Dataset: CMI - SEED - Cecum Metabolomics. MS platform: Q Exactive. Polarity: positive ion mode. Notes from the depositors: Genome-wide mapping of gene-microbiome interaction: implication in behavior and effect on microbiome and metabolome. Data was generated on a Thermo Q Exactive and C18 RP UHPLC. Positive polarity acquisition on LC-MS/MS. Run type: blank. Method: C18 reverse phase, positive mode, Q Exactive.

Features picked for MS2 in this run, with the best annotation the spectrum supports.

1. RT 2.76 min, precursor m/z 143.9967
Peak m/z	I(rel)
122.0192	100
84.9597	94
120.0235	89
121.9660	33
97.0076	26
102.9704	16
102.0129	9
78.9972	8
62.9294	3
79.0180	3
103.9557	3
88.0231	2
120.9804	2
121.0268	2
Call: No annotation.

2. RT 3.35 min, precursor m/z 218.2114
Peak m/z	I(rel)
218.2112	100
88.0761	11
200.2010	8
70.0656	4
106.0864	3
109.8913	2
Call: Composition C12H28NO2+; not identified further. (p = 1.00).
Possible structures (probability): 30% Dodecanoic acid, CCCCCCCCCCCC(=O)O as [M+NH4]+; 8% 2-[2-hydroxyethyl(octyl)amino]ethanol, CCCCCCCCN(CCO)CCO as [M+H]+; 62% not listed
Annotated peaks: 70.0656 C4H8N+; 88.0761 C4H10NO+; 106.0864 C4H12NO2+; 200.2010 C12H26NO+; 218.2112 C12H28NO2+ precursor

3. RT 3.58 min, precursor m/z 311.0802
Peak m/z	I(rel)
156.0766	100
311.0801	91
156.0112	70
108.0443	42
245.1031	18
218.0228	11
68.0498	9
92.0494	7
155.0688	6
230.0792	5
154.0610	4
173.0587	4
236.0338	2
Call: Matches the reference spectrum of Sulfadimethoxine. Formula C12H14N4O4S, ion [M+H]+, structure COc1cc(NS(=O)(=O)c2ccc(N)cc2)nc(OC)n1. Could also be Sulfadoxine (COc1ncnc(NS(=O)(=O)c2ccc(N)cc2)c1OC).
Annotated peaks: 92.0494 C6H6N+; 108.0443 C6H6NO+; 154.0610 C6H8N3O2+; 156.0112 C6H6NO2S+; 156.0766 C6H10N3O2+; 218.0228 C6H8N3O4S+; 245.1031 C12H13N4O2+; 311.0801 C12H15N4O4S+ precursor

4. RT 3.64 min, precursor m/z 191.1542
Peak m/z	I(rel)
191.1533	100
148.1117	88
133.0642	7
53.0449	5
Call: Ion C12H19N2+, likely [M+H]+ of C12H18N2; structure open. (p = 0.93).
Possible structures for C12H18N2 [M+H]+ (probability): 14% 1-(2,3-dimethylphenyl)piperazine, Cc1cccc(N2CCNCC2)c1C; 12% 1-(2,4-dimethylphenyl)piperazine, Cc1ccc(N2CCNCC2)c(C)c1; 8% 1-(3,4-dimethylphenyl)piperazine, Cc1ccc(N2CCNCC2)cc1C; 66% not listed
Annotated peaks: 148.1117 C10H14N+; 191.1533 C12H19N2+ precursor

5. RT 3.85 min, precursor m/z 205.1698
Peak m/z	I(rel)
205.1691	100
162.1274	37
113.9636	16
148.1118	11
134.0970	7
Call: Ion C13H21N2+, likely [M+H]+ of C13H20N2; structure open. (p = 0.95).
Possible structures for C13H20N2 [M+H]+ (probability): 9% 1-(3,5-dimethylphenyl)-1,4-diazepane, Cc1cc(C)cc(N2CCCNCC2)c1; 5% 1-(2,6-dimethylphenyl)-1,4-diazepane, Cc1cccc(C)c1N1CCCNCC1; 5% 1-(3,4-dimethylphenyl)-1,4-diazepane, Cc1ccc(N2CCCNCC2)cc1C; 81% not listed
Annotated peaks: 134.0970 C9H12N+; 148.1118 C10H14N+; 162.1274 C11H16N+; 205.1691 C13H21N2+ precursor

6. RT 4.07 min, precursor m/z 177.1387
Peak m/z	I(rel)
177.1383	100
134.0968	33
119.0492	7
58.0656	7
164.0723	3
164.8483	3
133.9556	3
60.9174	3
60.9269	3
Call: Composition C11H17N2+; not identified further. (p = 1.00).
Possible structures for C11H16N2 [M+H]+ (probability): 15% 1-methyl-3-phenylpiperazine, CN1CCNC(c2ccccc2)C1; 10% 1-(3-Methylphenyl)piperazine, Cc1cccc(N2CCNCC2)c1; 3% 1-(4-methylphenyl)piperazine, Cc1ccc(N2CCNCC2)cc1; 72% not listed
Annotated peaks: 58.0656 C3H8N+; 134.0968 C9H12N+; 177.1383 C11H17N2+ precursor

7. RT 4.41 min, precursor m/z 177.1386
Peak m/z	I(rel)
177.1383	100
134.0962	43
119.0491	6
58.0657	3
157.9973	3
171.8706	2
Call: Ion C11H17N2+, likely [M+H]+ of C11H16N2; structure open. (p = 0.91).
Possible structures for C11H16N2 [M+H]+ (probability): 18% 1-(3-Methylphenyl)piperazine, Cc1cccc(N2CCNCC2)c1; 4% 1-methyl-4-(pyrrol-1-ylmethyl)-3,6-dihydro-2H-pyridine, CN1CC=C(Cn2cccc2)CC1; 3% Ortho-Methylphenylpiperazine, Cc1ccccc1N1CCNCC1; 75% not listed
Annotated peaks: 58.0657 C3H8N+; 134.0962 C9H12N+; 177.1383 C11H17N2+ precursor

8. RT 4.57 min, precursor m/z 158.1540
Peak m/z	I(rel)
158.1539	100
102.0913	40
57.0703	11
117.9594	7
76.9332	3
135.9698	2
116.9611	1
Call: Ion C9H20NO+, likely [M+H]+ of C9H19NO; structure open. (p = 0.96).
Annotated peaks: 57.0703 C4H9+; 102.0913 C5H12NO+; 158.1539 C9H20NO+ precursor
